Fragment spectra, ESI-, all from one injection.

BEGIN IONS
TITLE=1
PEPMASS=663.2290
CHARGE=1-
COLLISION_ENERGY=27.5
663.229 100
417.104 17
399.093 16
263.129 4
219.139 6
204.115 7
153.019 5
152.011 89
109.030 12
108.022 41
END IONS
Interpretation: Ion C32H39O15-, likely [M-H]- of C32H40O15; structure open.
Peak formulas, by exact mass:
108.022: C6H4O2-•
109.030: C6H5O2-
152.011: C7H4O4-•
153.019: C7H5O4-
219.139: C14H19O2-
263.129: C15H19O4-
399.093: C17H19O11-
417.104: C17H21O12-
663.229: precursor

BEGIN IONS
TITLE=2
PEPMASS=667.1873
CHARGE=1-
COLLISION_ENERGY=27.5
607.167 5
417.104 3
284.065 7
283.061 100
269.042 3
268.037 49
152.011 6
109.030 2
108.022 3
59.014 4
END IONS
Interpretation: Ion C30H35O17-, likely [M+CH3COO]- of C28H32O15; structure open.
Peak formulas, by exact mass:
59.014: C2H3O2-
268.037: C15H8O5-•
283.061: C16H11O5-
607.167: C28H31O15- loss of C2H4O2

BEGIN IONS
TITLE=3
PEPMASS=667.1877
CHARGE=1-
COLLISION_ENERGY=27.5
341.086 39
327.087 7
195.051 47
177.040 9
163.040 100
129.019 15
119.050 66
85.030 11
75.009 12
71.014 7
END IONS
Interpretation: Ion formula C30H35O17-; adduct and structure open.
Peak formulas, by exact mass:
71.014: C3H3O2-
75.009: C2H3O3-
85.030: C4H5O2-
119.050: C8H7O-
129.019: C5H5O4-
163.040: C9H7O3-
177.040: C6H9O6-
195.051: C6H11O7-
327.087: C18H15O6-

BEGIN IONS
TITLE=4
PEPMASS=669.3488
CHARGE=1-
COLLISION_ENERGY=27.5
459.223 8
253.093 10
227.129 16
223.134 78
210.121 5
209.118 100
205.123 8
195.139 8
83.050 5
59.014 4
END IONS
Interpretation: Best ion formula, uncertain: C34H53O13-.
Peak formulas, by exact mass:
59.014: C2H3O2-
83.050: C5H7O-
195.139: C12H19O2-
205.123: C13H17O2-
209.118: C12H17O3-
223.134: C13H19O3-
227.129: C12H19O4-
253.093: C9H17O8-
459.223: C22H35O10-

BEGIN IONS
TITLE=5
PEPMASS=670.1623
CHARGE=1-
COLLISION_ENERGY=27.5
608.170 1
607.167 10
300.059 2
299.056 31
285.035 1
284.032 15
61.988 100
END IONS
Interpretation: Precursor ion composition C28H32NO18-; no structure assigned.
Peak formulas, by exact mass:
284.032: C15H8O6-•
299.056: C16H11O6-

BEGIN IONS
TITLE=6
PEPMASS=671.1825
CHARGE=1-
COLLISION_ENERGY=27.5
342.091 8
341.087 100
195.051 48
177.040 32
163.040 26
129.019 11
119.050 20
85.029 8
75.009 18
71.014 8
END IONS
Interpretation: Best ion formula, uncertain: C29H35O18-.
Peak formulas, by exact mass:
71.014: C3H3O2-
75.009: C2H3O3-
85.029: C4H5O2-
119.050: C8H7O-
129.019: C5H5O4-
163.040: C9H7O3-
177.040: C6H9O6-
195.051: C6H11O7-
341.087: C15H17O9-

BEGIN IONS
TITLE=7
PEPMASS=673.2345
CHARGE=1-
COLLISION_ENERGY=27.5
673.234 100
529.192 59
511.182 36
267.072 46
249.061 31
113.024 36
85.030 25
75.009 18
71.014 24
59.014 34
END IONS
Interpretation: Ion C30H41O17-, likely [M-H]- of C30H42O17; structure open.
Peak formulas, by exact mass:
59.014: C2H3O2-
71.014: C3H3O2-
75.009: C2H3O3-
85.030: C4H5O2-
113.024: C5H5O3-
249.061: C9H13O8-
267.072: C9H15O9-
511.182: C24H31O12-
529.192: C24H33O13-
673.234: precursor

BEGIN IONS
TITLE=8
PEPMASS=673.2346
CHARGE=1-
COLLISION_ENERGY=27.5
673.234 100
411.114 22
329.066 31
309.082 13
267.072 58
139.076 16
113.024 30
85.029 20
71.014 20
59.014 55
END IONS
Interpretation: Ion formula C30H41O17-; adduct and structure open.
Peak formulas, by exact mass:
59.014: C2H3O2-
71.014: C3H3O2-
85.029: C4H5O2-
113.024: C5H5O3-
139.076: C8H11O2-
267.072: C9H15O9-
309.082: C11H17O10-
329.066: C17H13O7-
411.114: C15H23O13-
673.234: precursor

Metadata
Study organism: Robinia pseudoacacia
Acquired on: Q Exactive
Title: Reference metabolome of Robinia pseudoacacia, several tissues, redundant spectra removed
